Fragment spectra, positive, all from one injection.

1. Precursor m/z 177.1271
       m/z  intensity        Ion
   79.0548        219 C6H7+ (C6H10O lost)
   81.0704        289 C6H9+ (C6H8O lost)
   83.0506         47
   83.0869         60
   88.0220         73
   91.0547        441 C7H7+ (C5H10O lost)
   93.0704        456 C7H9+ (C5H8O lost)
   95.0496        129 C6H7O+ (C6H10 lost)
   95.0860        289 C7H11+ (C5H6O lost)
   97.0663         68
  105.0702        255 C8H9+ (C4H8O lost)
  107.0507         60
  107.0859        258 C8H11+ (C4H6O lost)
  109.0651         68 C7H9O+ (C5H8 lost)
  109.1027         98
  117.0702        162 C9H9+ (C3H8O lost)
  119.0493        999 C8H7O+ (C4H10 lost)
  119.0857        300 C9H11+ (C3H6O lost)
  120.0542         45
  121.0649         82 C8H9O+ (C4H8 lost)
  121.1014        304
  131.0016         63
  131.0872        165
  133.1011        278
  135.0808        117 C9H11O+ (C3H6 lost)
  135.1168        255 C10H15+ (C2H2O lost)
  146.9632         44
  149.0122        162
  149.0981         50
  149.1323         97 C11H17+ (CO lost)
  155.9748        114
  159.1168        256 C12H15+ (H2O lost)
  161.1324        136
  167.0227         65
  172.9524        149
  177.1273        833 C12H17O+ (precursor)
Call: Ion formula C12H17O+; adduct and structure open. Retention time: 4.3 min.

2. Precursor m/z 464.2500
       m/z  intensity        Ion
   79.0548        142    C6H7+
   81.0704        282    C6H9+
   87.0445         89  C4H7O2+
   89.0602        265  C4H9O2+
   91.0557        208
   93.0713        206
   95.0618        119
   95.0870        264
  105.0702        327    C8H9+
  107.0859        216   C8H11+
  109.1015        119   C8H13+
  119.0857        284   C9H11+
  121.0649         95   C8H9O+
  121.1013        225
  133.0862        145
  133.1011        199
  135.1186         89
  145.1012        175  C11H13+
  147.1167        999  C11H15+
  148.1203        141
  161.1324        268  C12H17+
  168.1131         82
  169.0353        198  C4H9O7+
  171.1167         85  C13H15+
  183.1380        323 C11H19O2+
  189.1273        210 C13H17O+
  189.1636        158  C14H21+
  207.1378        561 C13H19O2+
  208.1412         98
  251.2378         81 C17H31O+
  267.1635        122 C18H21NO+•
  285.1504         89 C18H21O3+ (C3H17NO7 lost)
  327.1798        128 C17H27O6+ (C4H11NO4 lost)
  345.1672        219
  405.1880        500
  447.3465         84
Call: Likely formula C21H34O10 ([M+NH4]+, ion C21H38NO10+). Retention time: 4.3 min.

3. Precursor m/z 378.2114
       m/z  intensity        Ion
   79.0548        330    C6H7+
   80.0581         25
   81.0704         27
   91.0546         21
   93.0703        427    C7H9+
   94.0736         35
   95.0859         26
  105.0701         25
  107.0858         26
  119.0856         24
  121.1013        999
  122.1046        126
  135.1168         46  C10H15+
  139.1117         30
  161.1323         23
  162.1356         31
  177.1272        110 C12H17O+
  181.1221         42 C11H17O2+ (C6H15NO6 lost)
  237.1483        151 C14H21O3+ (C3H11NO5 lost)
  241.1433         53 C13H21O4+ (C4H11NO4 lost)
  259.1302         43
  301.1640        102 C15H25O6+ (C2H7NO2 lost)
  302.1676         23
  319.1511        231
  320.1544         28
Call: Likely formula C17H28O8 ([M+NH4]+, ion C17H32NO8+). Retention time: 4.3 min.
Structure candidates for C17H28O8 [M+NH4]+, most likely first: 4,6,8-triacetyloxynonan-2-yl acetate, CC(=O)OC(C)CC(CC(CC(C)OC(C)=O)OC(C)=O)OC(C)=O, p=21%; [5-acetyloxy-3,3-bis(2-acetyloxyethyl)pentyl] acetate, CC(=O)OCCC(CCOC(C)=O)(CCOC(C)=O)CCOC(C)=O, p=14%; [(2R,3R,4R,5S)-3,4,5-triacetyloxynonan-2-yl] acetate, CCCCC(OC(C)=O)C(OC(C)=O)C(OC(C)=O)C(C)OC(C)=O, p=6%; not listed, p=59%

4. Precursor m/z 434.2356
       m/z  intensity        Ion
   79.0548        103    C6H7+
   81.0704        103    C6H9+
   83.0497         57   C5H7O+
   89.0602         38
   91.0546         75    C7H7+
   93.0703        189    C7H9+
   95.0496        102   C6H7O+
   95.0606         42
   95.0859         89   C7H11+
   98.9845        539
  105.0701         92    C8H9+
  107.0858        186   C8H11+
  109.1014         44   C8H13+
  112.0872         76
  117.0700         78    C9H9+
  119.0856        203   C9H11+
  121.0649         72   C8H9O+
  121.1013         70
  131.0856         95  C10H11+
  133.1011        122
  135.0804         49  C9H11O+
  135.1167        240  C10H15+
  149.0960         37
  149.1324         49  C11H17+
  159.1167        312  C12H15+
  160.1200         52
  161.1325         43  C12H17+
  177.1272        999 C12H17O+
  178.1306        163
  195.1377         73 C12H19O2+
  237.1482        831 C14H21O3+ (C6H15NO6 lost)
  238.1516        164
  255.1590         43 C14H23O4+ (C6H13NO5 lost)
  297.1692        250 C16H25O5+ (C4H11NO4 lost)
  298.1728         64
  408.3214         97
Call: Likely formula C20H32O9 ([M+NH4]+, ion C20H36NO9+). Retention time: 4.3 min.

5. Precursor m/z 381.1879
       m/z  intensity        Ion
   79.0548         43    C6H7+
   81.0704         82    C6H9+
   83.0860         23
   84.0449         70
   86.0605         32
   91.0547         27    C7H7+
   93.0703         74    C7H9+
   95.0496         30   C6H7O+
   95.0607         48
   95.0859         77   C7H11+
  102.0552         61
  105.0701         57    C8H9+
  107.0858         54   C8H11+
  109.1014         47   C8H13+
  112.0871         52
  119.0856         60   C9H11+
  121.1012        143
  123.0805         38  C8H11O+
  130.0498        152
  133.1011         52
  135.1167         47  C10H15+
  145.1009         34  C11H13+
  148.0602        175
  161.1323        127  C12H17+
  179.1428         57 C12H19O+
  201.1252         23
  239.1637         30 C14H23O3+ (C4H7NaO4 lost)
  240.1592         31
  261.1458        185 C14H22NaO3+ (C4H8O4 lost)
  262.1492         37
  321.1667        628 C16H26NaO5+ (C2H4O2 lost)
  322.1701        143
  323.1453         41
  323.1811         34
  346.2371         24
  381.1877        999 C18H30NaO7+ (precursor)
Call: Likely formula C18H30O7 ([M+Na]+, ion C18H30NaO7+). Retention time: 4.4 min.

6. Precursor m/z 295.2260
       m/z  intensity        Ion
   79.0548        205    C6H7+
   81.0704        999    C6H9+
   83.0860        222   C6H11+
   85.0652        135   C5H9O+
   91.0546        127    C7H7+
   93.0703        347    C7H9+
   95.0859        966   C7H11+
   97.1015        170 C7H13+ (C11H18O3 lost)
   99.0808        197 C6H11O+ (C12H20O2 lost)
  105.0701        166 C8H9+ (C10H22O3 lost)
  107.0857        340 C8H11+ (C10H20O3 lost)
  109.1014        574 C8H13+ (C10H18O3 lost)
  119.0856        205 C9H11+ (C9H20O3 lost)
  121.1012        379
  123.0805        129 C8H11O+ (C10H20O2 lost)
  123.1169        321 C9H15+ (C9H16O3 lost)
  131.0855        122 C10H11+ (C8H20O3 lost)
  133.0647        852 C9H9O+ (C9H22O2 lost)
  133.1010        217
  135.1167        353 C10H15+ (C8H16O3 lost)
  137.0596        154 C8H9O2+ (C10H22O lost)
  137.0959        130 C9H13O+ (C9H18O2 lost)
  137.1322        156 C10H17+ (C8H14O3 lost)
  145.1009        139 C11H13+ (C7H18O3 lost)
  147.1166        189 C11H15+ (C7H16O3 lost)
  149.1323        179 C11H17+ (C7H14O3 lost)
  151.1115        167 C10H15O+ (C8H16O2 lost)
  159.1166        145 C12H15+ (C6H16O3 lost)
  161.1323        201 C12H17+ (C6H14O3 lost)
  163.1115        130 C11H15O+ (C7H16O2 lost)
  177.1272        148 C12H17O+ (C6H14O2 lost)
  261.2211        124
  277.2155        454 C18H29O2+ (H2O lost)
  278.2157        168
  279.2315        485
  295.2265        244 C18H31O3+ (precursor)
Call: Likely formula C18H30O3 ([M+H]+, ion C18H31O3+). Retention time: 4.4 min.

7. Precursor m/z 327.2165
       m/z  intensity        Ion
   79.0547        175    C6H7+
   81.0704        291    C6H9+
   91.0546        107    C7H7+
   93.0703        280    C7H9+
   95.0859        288   C7H11+
  105.0701        129    C8H9+
  107.0858        240   C8H11+
  109.1014        154   C8H13+
  119.0856        127   C9H11+
  121.1013        541
  131.0855        161 C10H11+ (C8H20O5 lost)
  133.1011        187
  135.1167        387 C10H15+ (C8H16O5 lost)
  145.1010        150 C11H13+ (C7H18O5 lost)
  147.1167        165 C11H15+ (C7H16O5 lost)
  149.0959        102 C10H13O+ (C8H18O4 lost)
  149.1323         95 C11H17+ (C7H14O5 lost)
  157.1009         73
  159.1167        102 C12H15+ (C6H16O5 lost)
  161.0959         93 C11H13O+ (C7H18O4 lost)
  163.1115        107 C11H15O+ (C7H16O4 lost)
  171.1166        105 C13H15+ (C5H16O5 lost)
  175.1116        149 C12H15O+ (C6H16O4 lost)
  189.1270         76
  193.1221         86 C12H17O2+ (C6H14O3 lost)
  227.1792        153
  237.1636         84
  245.1896        163 C17H25O+ (CH6O4 lost)
  255.1739        218 C18H23O+ (H8O4 lost)
  263.2001        446
  264.2036        108
  273.1844        689 C18H25O2+ (3 H2O lost)
  274.1877        178
  291.1950        999 C18H27O3+ (2 H2O lost)
  292.1984        245
  309.2071        140 C18H29O4+ (H2O lost)
Call: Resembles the [M+H-H2O]+ spectrum of FA 18:2;O3 (m/z 311.2217); the precursor differs by +O. That gives C18H31O5+. Treat the relationship as a lead only. Retention time: 4.4 min.

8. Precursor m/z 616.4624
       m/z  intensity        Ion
   87.0445         30
   89.0602         57  C4H9O2+
   99.0808         43  C6H11O+
  101.0964         35
  115.0755        102 C6H11O2+
  117.0912        999 C6H13O2+
  118.0944         71
  133.0859         35
  175.1327        407 C9H19O3+
  176.1361         45
  233.1744        148 C12H25O4+
  234.1778         21
  291.2162         39
  447.3461         40
Call: PPG (10), CC(O)COC(C)COC(C)COC(C)COC(C)COC(C)COC(C)COC(C)COC(C)COC(C)CO or a close isomer (C30H62O11, [M+NH4]+). Likely class: Organooxygen compounds. Retention time: 4.4 min.
Structure candidates for C30H62O11 [M+NH4]+, most likely first: PPG (10), CC(O)COC(C)COC(C)COC(C)COC(C)COC(C)COC(C)COC(C)COC(C)COC(C)CO, p=47%; CC(O)COC(C)COC(C)COC(C)COC(C)COCC(C)OCC(C)OCC(C)OCC(C)OCC(C)O, p=10%; not listed, p=43%

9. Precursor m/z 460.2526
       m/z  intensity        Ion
   79.0547         80    C6H7+
   81.0704        112    C6H9+
   91.0546        186    C7H7+
   93.0703        145    C7H9+
   95.0495        407   C6H7O+
   95.0859        105   C7H11+
  105.0701        186    C8H9+
  107.0858         82   C8H11+
  109.0650         98   C7H9O+
  117.0700        203    C9H9+
  119.0856        577   C9H11+
  120.0886         65
  121.0648         82   C8H9O+
  121.1012         67
  123.0804        116  C8H11O+
  129.0699         74   C10H9+
  131.0855        181  C10H11+
  133.1011        202
  137.0960         70  C9H13O+
  143.0854        173  C11H11+
  145.1010        999  C11H13+
  146.1043        114
  147.0802        110 C10H11O+
  147.1166        240  C11H15+
  157.1009        101  C12H13+
  159.1166        171  C12H15+
  161.1322        196  C12H17+
  185.1322        279  C14H17+
  187.1479        217  C14H19+
  203.1428        961 C14H19O+
  204.1461        180
  205.1588         89 C14H21O+
  263.1636        156 C16H23O3+ (C6H15NO6 lost)
  265.1795         98 C16H25O3+ (C6H13NO6 lost)
  323.1845        106 C18H27O5+ (C4H11NO4 lost)
  383.2057         85 C20H31O7+ (C2H7NO2 lost)
Call: Likely formula C22H34O9 ([M+NH4]+, ion C22H38NO9+). Retention time: 4.5 min.

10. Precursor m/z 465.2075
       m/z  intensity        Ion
   79.0548         41    C6H7+
   81.0704         77    C6H9+
   91.0546        114    C7H7+
   93.0703         72    C7H9+
   95.0495         45   C6H7O+
   95.0859         57   C7H11+
  105.0702        127    C8H9+
  107.0857         50   C8H11+
  109.0650         35   C7H9O+
  117.0700         71    C9H9+
  119.0857        284   C9H11+
  120.0887         34
  121.0649         67   C8H9O+
  123.0806         48  C8H11O+
  131.0855         70  C10H11+
  133.1012         72
  140.0681         48
  143.0854         49  C11H11+
  145.1011        218  C11H13+
  147.1167        250  C11H15+
  148.1200         46
  159.1168         51  C12H15+
  161.1323         49  C12H17+
  185.1323         57  C14H17+
  187.1477         39  C14H19+
  203.1429        138 C14H19O+
  225.1248         90 C14H18NaO+
  285.1456         98 C16H22NaO3+ (C6H12O6 lost)
  287.1614         46 C16H24NaO3+ (C6H10O6 lost)
  345.1667        241 C18H26NaO5+ (C4H8O4 lost)
  346.1701         60
  347.1820        107 C18H28NaO5+ (C4H6O4 lost)
  405.1880        674 C20H30NaO7+ (C2H4O2 lost)
  406.1913        172
  407.2030        202 C20H32NaO7+ (C2H2O2 lost)
  465.2086        999 C22H34NaO9+ (precursor)
Call: Likely formula C22H34O9 ([M+Na]+, ion C22H34NaO9+). Retention time: 4.5 min.

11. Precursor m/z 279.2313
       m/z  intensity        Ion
   79.0548        135    C6H7+
   81.0704        941 C6H9+ (C12H22O2 lost)
   82.0738         67
   83.0861        135 C6H11+ (C12H20O2 lost)
   85.1017        230 C6H13+ (C12H18O2 lost)
   91.0547         87 C7H7+ (C11H24O2 lost)
   93.0703        211 C7H9+ (C11H22O2 lost)
   95.0859        999 C7H11+ (C11H20O2 lost)
   96.0892         89
   97.1016         86 C7H13+ (C11H18O2 lost)
   99.0808         78 C6H11O+ (C12H20O lost)
  107.0858        194 C8H11+ (C10H20O2 lost)
  109.1014        469 C8H13+ (C10H18O2 lost)
  113.0963        278 C7H13O+ (C11H18O lost)
  119.0856         76 C9H11+ (C9H20O2 lost)
  121.1013        205
  123.1169        229 C9H15+ (C9H16O2 lost)
  127.1118        113 C8H15O+ (C10H16O lost)
  131.0856         92 C10H11+ (C8H20O2 lost)
  133.1012        166
  135.1167        240 C10H15+ (C8H16O2 lost)
  137.1324        164 C10H17+ (C8H14O2 lost)
  145.1012         68 C11H13+ (C7H18O2 lost)
  147.1167        146 C11H15+ (C7H16O2 lost)
  149.1325        125 C11H17+ (C7H14O2 lost)
  151.1481         98 C11H19+ (C7H12O2 lost)
  153.1273         73 C10H17O+ (C8H14O lost)
  159.1167         90
  161.1325         65 C12H17+ (C6H14O2 lost)
  163.1116         69 C11H15O+ (C7H16O lost)
  173.1323        110
  177.1271         70 C12H17O+ (C6H14O lost)
  195.1380         76 C12H19O2+ (C6H12 lost)
  243.2104        100 C18H27+ (2 H2O lost)
  261.2209        172 C18H29O+ (H2O lost)
  279.2315        709 C18H31O2+ (precursor)
Call: Ion formula C18H31O2+; adduct and structure open. Retention time: 4.5 min.

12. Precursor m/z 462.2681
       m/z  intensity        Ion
   79.0547         30
   81.0704         51    C6H9+
   85.0653         42   C5H9O+
   91.0546        134    C7H7+
   93.0703         49    C7H9+
   95.0859         29
  105.0702        219    C8H9+
  107.0858         37
  117.0700         22
  119.0856        200   C9H11+
  121.1012         32
  131.0855         82  C10H11+
  133.1011         47
  135.1167         28
  145.1011        148  C11H13+
  146.1045         20
  147.1167        999  C11H15+
  148.1199         66
  149.0958         21
  159.1166         38
  161.1323         31
  163.1478         33
  187.1479        280  C14H19+
  188.1513         55
  205.1585        192 C14H21O+
  206.1620         39
  207.1376         22
  230.1898         29
  265.1794        111 C16H25O3+ (C6H15NO6 lost)
  266.1826         23
  276.1953         87
  325.2003         65 C18H29O5+ (C4H11NO4 lost)
  385.2215         24
  387.1996         25
Call: Likely formula C22H36O9 ([M+NH4]+, ion C22H40NO9+). Retention time: 4.6 min.

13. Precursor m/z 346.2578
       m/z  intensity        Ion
   79.0548        383    C6H7+
   81.0704        733    C6H9+
   83.0497        202   C5H7O+
   83.0860        384   C6H11+
   91.0546        333    C7H7+
   93.0703        572    C7H9+
   95.0495        309   C6H7O+
   95.0859        999   C7H11+
   97.0652        172   C6H9O+
   97.1015        306   C7H13+
  105.0701        320    C8H9+
  107.0858        492   C8H11+
  109.1014        772   C8H13+
  113.0963        296  C7H13O+
  119.0857        393   C9H11+
  121.1012        717
  125.0962        326  C8H13O+
  131.0854        271  C10H11+
  133.1012        419
  135.1185        395
  137.0961        215  C9H13O+
  139.1116        527  C9H15O+
  145.1010        251  C11H13+
  147.1168        194 C11H15+ (C7H21NO5 lost)
  149.0960        265 C10H13O+ (C8H23NO4 lost)
  151.1116        217 C10H15O+ (C8H21NO4 lost)
  155.1065        174 C9H15O2+ (C9H21NO3 lost)
  163.1115        255 C11H15O+ (C7H21NO4 lost)
  167.1088        174
  173.1195        341 C12H15N+•
  193.1222        218
  209.1169        388
  265.2156        230 C17H29O2+ (CH7NO3 lost)
  275.2050        208
  284.2222        189 C16H30NO3+ (C2H6O2 lost)
  293.2111        376 C18H29O3+ (2 H2O + NH3 lost)
Call: Ion formula C18H36NO5+; adduct and structure open. Retention time: 4.6 min.

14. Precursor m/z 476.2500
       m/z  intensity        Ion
   79.0548         91    C6H7+
   81.0704        214    C6H9+
   85.0653        179   C5H9O+
   89.0602         97  C4H9O2+
   91.0546        140    C7H7+
   93.0703        192    C7H9+
   95.0860        145   C7H11+
   98.9845        148
  105.0702        220    C8H9+
  107.0858        102   C8H11+
  109.1014        116   C8H13+
  117.0701        166    C9H9+
  119.0857        352   C9H11+
  121.1013        140
  131.0855        193  C10H11+
  133.1011        134
  135.1169         84  C10H15+
  145.1010        102  C11H13+
  157.1011        163  C12H13+
  159.1167        999  C12H15+
  160.1201        158
  161.1325         92  C12H17+
  173.1323        165  C13H17+
  177.1272        204 C12H17O+
  180.0879        126 C6H14NO5+
  183.1166        271  C14H15+
  201.1272        323 C14H17O+
  219.1377        981 C14H19O2+
  220.1410        181
  221.1545         89 C14H21O2+
  221.1892         72
  237.1481        244 C14H21O3+
  279.1590        126 C16H23O4+ (C6H15NO6 lost)
  297.1691        119 C16H25O5+ (C6H13NO5 lost)
  339.1800        108 C18H27O6+ (C4H11NO4 lost)
  399.2002        107 C20H31O8+ (C2H7NO2 lost)
Call: Likely formula C22H34O10 ([M+NH4]+, ion C22H38NO10+). Retention time: 4.6 min.

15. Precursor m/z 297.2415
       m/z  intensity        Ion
   79.0548        278    C6H7+
   81.0704        999    C6H9+
   83.0860        390   C6H11+
   85.0653        111   C5H9O+
   93.0703        501    C7H9+
   95.0859        991   C7H11+
   97.0652        128   C6H9O+
   97.1015        255   C7H13+
  105.0701        145 C8H9+ (C10H24O3 lost)
  107.0858        480 C8H11+ (C10H22O3 lost)
  109.1014        504 C8H13+ (C10H20O3 lost)
  119.0856        179 C9H11+ (C9H22O3 lost)
  121.1012        841
  123.1169        313 C9H15+ (C9H18O3 lost)
  131.0855        156 C10H11+ (C8H22O3 lost)
  133.0647        596 C9H9O+ (C9H24O2 lost)
  133.1011        219
  135.1167        651 C10H15+ (C8H18O3 lost)
  137.1324        168 C10H17+ (C8H16O3 lost)
  141.1272        165 C9H17O+ (C9H16O2 lost)
  143.0701        115 C7H11O3+ (C11H22 lost)
  145.1010        296 C11H13+ (C7H20O3 lost)
  147.1167        175 C11H15+ (C7H18O3 lost)
  149.0959        195 C10H13O+ (C8H20O2 lost)
  149.1323        228 C11H17+ (C7H16O3 lost)
  151.1479        127 C11H19+ (C7H14O3 lost)
  159.1167        128 C12H15+ (C6H18O3 lost)
  161.1324        149 C12H17+ (C6H16O3 lost)
  163.1115        147 C11H15O+ (C7H18O2 lost)
  163.1479        126 C12H19+ (C6H14O3 lost)
  186.2214        146
  233.2260        344 C17H29+ (CH2O2 + H2O lost)
  243.2109        217 C18H27+ (3 H2O lost)
  261.2209        370 C18H29O+ (2 H2O lost)
  279.2316        569 C18H31O2+ (H2O lost)
  280.2307        236
Call: Ion formula C18H33O3+; adduct and structure open. Retention time: 4.6 min.

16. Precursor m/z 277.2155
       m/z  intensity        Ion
   79.0547        349 C6H7+ (C12H22O2 lost)
   81.0704        999 C6H9+ (C12H20O2 lost)
   83.0860        185 C6H11+ (C12H18O2 lost)
   91.0546        184 C7H7+ (C11H22O2 lost)
   93.0703        696 C7H9+ (C11H20O2 lost)
   95.0859        876 C7H11+ (C11H18O2 lost)
   99.0808        215 C6H11O+ (C12H18O lost)
  105.0701        218 C8H9+ (C10H20O2 lost)
  107.0858        517 C8H11+ (C10H18O2 lost)
  109.1014        454 C8H13+ (C10H16O2 lost)
  119.0856        253 C9H11+ (C9H18O2 lost)
  121.1012        649
  123.0805        140 C8H11O+ (C10H18O lost)
  123.1168        280 C9H15+ (C9H14O2 lost)
  131.0855        177 C10H11+ (C8H18O2 lost)
  133.1011        302
  135.1167        514 C10H15+ (C8H14O2 lost)
  137.0960        130 C9H13O+ (C9H16O lost)
  137.1323        142 C10H17+ (C8H12O2 lost)
  141.1272        329 C9H17O+ (C9H12O lost)
  145.1010        203 C11H13+ (C7H16O2 lost)
  147.1166        231 C11H15+ (C7H14O2 lost)
  149.0959        222 C10H13O+ (C8H16O lost)
  149.1323        295 C11H17+ (C7H12O2 lost)
  151.1116        213 C10H15O+ (C8H14O lost)
  159.1166        163 C12H15+ (C6H14O2 lost)
  161.1323        231 C12H17+ (C6H12O2 lost)
  163.1115        320 C11H15O+ (C7H14O lost)
  163.1478        132 C12H19+ (C6H10O2 lost)
  173.1322        167 C13H17+ (C5H12O2 lost)
  177.1273        120 C12H17O+ (C6H12O lost)
  233.2259        123 C17H29+ (CO2 lost)
  243.2103        155
  259.2051        170 C18H27O+ (H2O lost)
  261.2210        325
  277.2157        945 C18H29O2+ (precursor)
Call: Ion formula C18H29O2+; adduct and structure open. Retention time: 4.6 min.

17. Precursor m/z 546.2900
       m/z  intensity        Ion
   79.0548        100    C6H7+
   81.0704        117    C6H9+
   89.0601        136  C4H9O2+
   91.0546        120    C7H7+
   93.0702        135    C7H9+
   95.0495        330   C6H7O+
   95.0859         96   C7H11+
  105.0701        153    C8H9+
  107.0857        191   C8H11+
  117.0700        244    C9H9+
  119.0856        170   C9H11+
  121.0649         89   C8H9O+
  129.0698        168   C10H9+
  131.0854        235  C10H11+
  133.0857         77
  133.1010         98
  143.0854        174  C11H11+
  145.1010        636  C11H13+
  146.1040         76
  149.0959         82 C10H13O+
  155.0854         73  C12H11+
  157.1010        121  C12H13+
  159.1166        127  C12H15+
  169.1010        110  C13H13+
  171.1166        475  C13H15+
  173.1323        188  C13H17+
  185.1322        145  C14H17+
  187.1479        145  C14H19+
  211.1478        134  C16H19+
  213.1634        139  C16H21+
  229.1583        999 C16H21O+
  230.1617        205
  231.1743        138 C16H23O+
  289.1792        164 C18H25O3+
  291.1949         91 C18H27O3+
  349.2005         94 C20H29O5+ (C6H15NO6 lost)
Call: Likely formula C26H40O11 ([M+NH4]+, ion C26H44NO11+). Retention time: 4.7 min.

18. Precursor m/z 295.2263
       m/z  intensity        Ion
   79.0547        386    C6H7+
   81.0704        910    C6H9+
   83.0860        330   C6H11+
   91.0546        209    C7H7+
   93.0703        625    C7H9+
   95.0859        790   C7H11+
   97.1015        391 C7H13+ (C11H18O3 lost)
   99.0808        723 C6H11O+ (C12H20O2 lost)
  105.0701        205 C8H9+ (C10H22O3 lost)
  107.0857        583 C8H11+ (C10H20O3 lost)
  109.1014        644 C8H13+ (C10H18O3 lost)
  119.0856        304 C9H11+ (C9H20O3 lost)
  121.1012        665
  123.1168        185 C9H15+ (C9H16O3 lost)
  125.0961        303 C8H13O+ (C10H18O2 lost)
  131.0855        158 C10H11+ (C8H20O3 lost)
  133.0648        195 C9H9O+ (C9H22O2 lost)
  133.1011        311
  135.1167        539 C10H15+ (C8H16O3 lost)
  137.0959        223 C9H13O+ (C9H18O2 lost)
  139.1116        146 C9H15O+ (C9H16O2 lost)
  145.1010        270 C11H13+ (C7H18O3 lost)
  147.1166        234 C11H15+ (C7H16O3 lost)
  149.0959        181 C10H13O+ (C8H18O2 lost)
  149.1323        239 C11H17+ (C7H14O3 lost)
  151.1116        745 C10H15O+ (C8H16O2 lost)
  159.1165        139 C12H15+ (C6H16O3 lost)
  161.1322        255 C12H17+ (C6H14O3 lost)
  163.1115        504 C11H15O+ (C7H16O2 lost)
  165.1272        143 C11H17O+ (C7H14O2 lost)
  179.1428        157 C12H19O+ (C6H12O2 lost)
  259.2052        247 C18H27O+ (2 H2O lost)
  277.2157        999 C18H29O2+ (H2O lost)
  278.2191        239
  279.2314        244
  295.2262        227 C18H31O3+ (precursor)
Call: Ion formula C18H31O3+; adduct and structure open. Retention time: 4.7 min.

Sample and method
Organism or sample type: Homo sapiens
Acquired on: Q Exactive
Preparation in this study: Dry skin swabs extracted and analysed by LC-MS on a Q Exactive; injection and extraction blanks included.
Clinical group: post rupture
Time: 14 days since placement
Material: skin swab, left hip (dry swab)
Data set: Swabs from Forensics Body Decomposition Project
